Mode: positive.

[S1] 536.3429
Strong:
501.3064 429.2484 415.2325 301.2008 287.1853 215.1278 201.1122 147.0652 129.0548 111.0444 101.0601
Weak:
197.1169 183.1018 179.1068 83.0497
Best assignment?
Fragments: 301.2008 C16H29O5+, 215.1278 C11H19O4+, 129.0548 C6H9O3+, 111.0444 C6H7O2+. Likely formula C26H46O10 ([M+NH4]+, ion C26H50NO10+). Eluted at 9.4 min.

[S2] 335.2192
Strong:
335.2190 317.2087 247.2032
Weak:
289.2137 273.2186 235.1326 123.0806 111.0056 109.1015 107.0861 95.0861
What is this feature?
Peaks explained: 317.2087 C18H30NaO3+, 247.2032 C15H28NaO+. Likely formula C18H32O4 ([M+Na]+, ion C18H32NaO4+). Eluted at 9.7 min.

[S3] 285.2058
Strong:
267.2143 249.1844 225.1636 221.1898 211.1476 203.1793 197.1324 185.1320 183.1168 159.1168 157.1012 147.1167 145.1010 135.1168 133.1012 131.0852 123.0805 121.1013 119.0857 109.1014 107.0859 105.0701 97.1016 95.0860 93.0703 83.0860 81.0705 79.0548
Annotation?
Peaks explained: 249.1844 C16H25O2+, 133.1012 C10H13+, 121.1013 C9H13+, 95.0860 C7H11+. The ion is C16H29O4+. Eluted at 9.7 min.

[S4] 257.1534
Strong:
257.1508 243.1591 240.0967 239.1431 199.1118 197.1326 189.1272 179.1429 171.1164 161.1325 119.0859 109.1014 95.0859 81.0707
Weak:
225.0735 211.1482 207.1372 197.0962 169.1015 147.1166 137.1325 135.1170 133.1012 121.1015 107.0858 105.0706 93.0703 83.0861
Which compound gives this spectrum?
Fragment formulas: 199.1118 C14H15O+, 161.1325 C12H17+. The ion is C17H21O2+. Eluted at 9.6 min.

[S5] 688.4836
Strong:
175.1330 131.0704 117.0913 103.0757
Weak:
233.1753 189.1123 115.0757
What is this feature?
Assigned ions: 131.0704 C6H11O3+, 117.0913 C6H13O2+, 103.0757 C5H11O2+. Likely formula C33H66O13 ([M+NH4]+, ion C33H70NO13+). Eluted at 9.6 min.
Ranked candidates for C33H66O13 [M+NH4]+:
0.12 CC(O)COC(C)COC(C)COC(C)COC(C)COC(C)COC(C)COC(C)COC(C)COC(C)COC(C)C(=O)O (in silico)
0.06 CC(O)COC(C)COC(C)COC(C)COC(C)COC(C)COC(C)COC(C)COC(C)COC(C)COCCC(=O)O
0.82 not listed

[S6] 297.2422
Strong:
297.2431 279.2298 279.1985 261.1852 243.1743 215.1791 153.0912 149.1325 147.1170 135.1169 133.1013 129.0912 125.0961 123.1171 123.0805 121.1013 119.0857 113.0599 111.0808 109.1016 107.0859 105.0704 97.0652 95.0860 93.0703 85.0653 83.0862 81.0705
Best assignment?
Fragments: 135.1169 C10H15+, 111.0808 C7H11O+, 109.1016 C8H13+. The ion is C18H33O3+. Eluted at 9.6 min.

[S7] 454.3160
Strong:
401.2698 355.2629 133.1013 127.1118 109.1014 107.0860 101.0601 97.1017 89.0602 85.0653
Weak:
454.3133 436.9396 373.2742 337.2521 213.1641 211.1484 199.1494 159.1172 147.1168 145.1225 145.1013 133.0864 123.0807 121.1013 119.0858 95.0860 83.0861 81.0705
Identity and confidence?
Assigned ions: 401.2698 C25H37O4+, 355.2629 C24H35O2+, 127.1118 C8H15O+, 85.0653 C5H9O+. Likely formula C25H40O6 ([M+NH4]+, ion C25H44NO6+). Likely class: Steroids and steroid derivatives. Eluted at 9.7 min.

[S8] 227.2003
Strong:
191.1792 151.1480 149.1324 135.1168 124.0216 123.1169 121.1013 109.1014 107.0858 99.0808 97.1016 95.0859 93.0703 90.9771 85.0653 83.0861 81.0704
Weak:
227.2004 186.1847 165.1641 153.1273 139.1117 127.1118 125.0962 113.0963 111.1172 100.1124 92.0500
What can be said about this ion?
Peaks explained: 191.1792 C14H23+, 151.1480 C11H19+, 149.1324 C11H17+, 121.1013 C9H13+, 109.1014 C8H13+, 95.0859 C7H11+. The ion is C14H27O2+. Eluted at 9.7 min.

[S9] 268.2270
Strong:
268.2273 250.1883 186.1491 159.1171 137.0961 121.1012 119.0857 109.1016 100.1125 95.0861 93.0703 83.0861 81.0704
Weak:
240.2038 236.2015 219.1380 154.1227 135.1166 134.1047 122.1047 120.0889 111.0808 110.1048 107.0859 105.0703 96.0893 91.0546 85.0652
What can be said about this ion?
Assigned ions: 186.1491 C10H20NO2+, 109.1016 C8H13+, 100.1125 C6H14N+. The ion is C16H30NO2+. Eluted at 9.5 min.

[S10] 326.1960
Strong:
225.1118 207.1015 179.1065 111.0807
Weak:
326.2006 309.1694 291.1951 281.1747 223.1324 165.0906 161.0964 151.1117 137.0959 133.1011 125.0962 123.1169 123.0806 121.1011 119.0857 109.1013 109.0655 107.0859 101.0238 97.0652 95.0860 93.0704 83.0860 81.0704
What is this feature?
Peaks explained: 225.1118 C12H17O4+, 207.1015 C12H15O3+, 179.1065 C11H15O2+, 111.0807 C7H11O+. Tentative composition C17H28NO5+. Eluted at 9.8 min.

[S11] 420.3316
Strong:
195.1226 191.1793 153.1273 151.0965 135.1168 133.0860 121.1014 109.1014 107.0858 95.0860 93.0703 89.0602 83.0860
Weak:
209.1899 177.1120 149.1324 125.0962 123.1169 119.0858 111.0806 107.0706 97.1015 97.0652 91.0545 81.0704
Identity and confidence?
Likely formula C22H42O6 ([M+NH4]+, ion C22H46NO6+). Eluted at 9.7 min.

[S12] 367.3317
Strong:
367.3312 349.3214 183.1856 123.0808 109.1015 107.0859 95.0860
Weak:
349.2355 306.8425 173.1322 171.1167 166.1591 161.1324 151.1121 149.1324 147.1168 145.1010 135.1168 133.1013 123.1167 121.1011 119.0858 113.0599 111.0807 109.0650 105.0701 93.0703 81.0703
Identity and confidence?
Fragment formulas: 349.3214 C22H41N2O+, 183.1856 C11H23N2+, 123.0808 C8H11O+, 109.1015 C8H13+, 107.0859 C8H11+, 95.0860 C7H11+. Tentative composition C22H43N2O2+. Eluted at 9.5 min.

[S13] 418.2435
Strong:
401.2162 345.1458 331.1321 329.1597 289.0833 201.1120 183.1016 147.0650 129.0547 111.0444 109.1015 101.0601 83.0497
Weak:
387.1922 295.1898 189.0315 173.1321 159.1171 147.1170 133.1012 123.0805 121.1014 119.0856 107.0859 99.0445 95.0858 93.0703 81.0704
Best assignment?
Main product ions: 201.1120 C10H17O4+, 147.0650 C6H11O4+, 129.0547 C6H9O3+, 111.0444 C6H7O2+. The ion is C20H36NO8+. Eluted at 9.5 min.

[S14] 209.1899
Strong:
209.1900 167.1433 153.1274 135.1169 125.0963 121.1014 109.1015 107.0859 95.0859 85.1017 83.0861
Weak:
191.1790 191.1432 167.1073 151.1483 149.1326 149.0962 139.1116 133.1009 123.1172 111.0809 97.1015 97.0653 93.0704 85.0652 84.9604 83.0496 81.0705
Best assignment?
Fragment formulas: 153.1274 C10H17O+, 135.1169 C10H15+, 125.0963 C8H13O+. The ion is C14H25O+. Eluted at 9.4 min.
Ranked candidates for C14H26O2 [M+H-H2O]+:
0.30 2,4,7,9-Tetramethyl-5-decyne-4,7-diol, CC(C)CC(C)(O)C#CC(C)(O)CC(C)C
0.70 not listed

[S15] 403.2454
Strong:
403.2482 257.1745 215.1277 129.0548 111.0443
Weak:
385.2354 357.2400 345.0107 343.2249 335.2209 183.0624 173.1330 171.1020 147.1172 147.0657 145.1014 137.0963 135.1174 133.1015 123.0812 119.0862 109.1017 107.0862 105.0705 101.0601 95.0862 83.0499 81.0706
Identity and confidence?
Fragments: 257.1745 C14H25O4+, 215.1277 C11H19O4+. Likely formula C22H36O5 ([M+Na]+, ion C22H36NaO5+). Eluted at 9.7 min.

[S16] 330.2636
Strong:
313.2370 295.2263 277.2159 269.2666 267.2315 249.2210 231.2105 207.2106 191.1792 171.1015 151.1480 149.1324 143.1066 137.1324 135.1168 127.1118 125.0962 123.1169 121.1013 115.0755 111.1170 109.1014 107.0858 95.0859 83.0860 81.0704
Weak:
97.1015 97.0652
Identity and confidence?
Fragments: 123.1169 C9H15+, 109.1014 C8H13+, 95.0859 C7H11+. Likely formula C18H32O4 ([M+NH4]+, ion C18H36NO4+). Eluted at 9.6 min.

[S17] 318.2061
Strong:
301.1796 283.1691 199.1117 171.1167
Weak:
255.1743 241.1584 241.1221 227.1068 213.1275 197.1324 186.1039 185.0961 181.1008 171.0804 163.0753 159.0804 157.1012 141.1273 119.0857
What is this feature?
Main product ions: 301.1796 C19H25O3+, 283.1691 C19H23O2+, 241.1584 C17H21O+, 199.1117 C14H15O+, 185.0961 C13H13O+, 171.1167 C13H15+. The ion is C19H28NO3+. Eluted at 9.7 min.

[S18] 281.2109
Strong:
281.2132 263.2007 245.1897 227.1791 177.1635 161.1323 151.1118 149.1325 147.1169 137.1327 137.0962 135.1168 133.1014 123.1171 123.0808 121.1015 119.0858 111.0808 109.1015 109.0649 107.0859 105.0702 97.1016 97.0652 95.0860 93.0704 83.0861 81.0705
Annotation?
Fragment formulas: 109.1015 C8H13+, 95.0860 C7H11+. The ion is C17H29O3+. Eluted at 9.7 min.

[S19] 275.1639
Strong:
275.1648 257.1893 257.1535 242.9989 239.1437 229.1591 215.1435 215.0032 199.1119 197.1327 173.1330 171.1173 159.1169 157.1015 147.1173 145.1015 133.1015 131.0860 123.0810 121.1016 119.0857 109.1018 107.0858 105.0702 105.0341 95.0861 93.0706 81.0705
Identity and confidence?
Assigned ions: 257.1535 C17H21O2+, 199.1119 C14H15O+, 145.1015 C11H13+, 119.0857 C9H11+, 95.0861 C7H11+, 81.0705 C6H9+. Likely formula C17H22O3 ([M+H]+, ion C17H23O3+). Eluted at 9.6 min.
Ranked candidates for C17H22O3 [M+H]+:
0.39 Podocarpic acid, CC1(C(=O)O)CCCC2(C)c3cc(O)ccc3CCC12
0.61 not listed

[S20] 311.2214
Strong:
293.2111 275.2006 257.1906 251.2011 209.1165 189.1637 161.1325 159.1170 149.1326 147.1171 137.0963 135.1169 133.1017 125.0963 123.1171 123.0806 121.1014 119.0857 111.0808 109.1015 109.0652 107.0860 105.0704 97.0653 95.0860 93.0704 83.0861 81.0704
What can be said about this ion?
Main product ions: 149.1326 C11H17+, 121.1014 C9H13+, 109.1015 C8H13+, 95.0860 C7H11+. The ion is C18H31O4+. Eluted at 9.5 min.

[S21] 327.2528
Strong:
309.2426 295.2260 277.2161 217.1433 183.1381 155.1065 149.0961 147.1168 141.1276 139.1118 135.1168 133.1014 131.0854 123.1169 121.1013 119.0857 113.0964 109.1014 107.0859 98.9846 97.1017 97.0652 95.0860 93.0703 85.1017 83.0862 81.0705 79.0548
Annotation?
Main product ions: 277.2161 C18H29O2+, 121.1013 C9H13+. Likely formula C19H34O4 ([M+H]+, ion C19H35O4+). Likely class: Fatty Acyls. Eluted at 9.6 min.

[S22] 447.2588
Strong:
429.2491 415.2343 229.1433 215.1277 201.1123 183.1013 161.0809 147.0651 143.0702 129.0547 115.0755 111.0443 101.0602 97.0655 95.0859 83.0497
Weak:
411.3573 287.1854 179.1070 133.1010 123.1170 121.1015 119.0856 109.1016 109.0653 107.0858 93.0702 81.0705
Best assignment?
Likely formula C22H38O9 ([M+H]+, ion C22H39O9+). Eluted at 9.5 min.

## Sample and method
Source given for the study: environmental samples
Instrument: Q Exactive
Study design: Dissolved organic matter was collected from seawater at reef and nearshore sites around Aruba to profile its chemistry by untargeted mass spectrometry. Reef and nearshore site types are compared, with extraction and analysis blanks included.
Sample metadata: setting: reef; depth (m): 10; method: C18 reverse phase, Q Exactive; extract: solid phase extraction (PPL), methanol elution; material: seawater dissolved organic matter
Title: DOM samples from Aruba 2019
Tags: dissolved organic matter
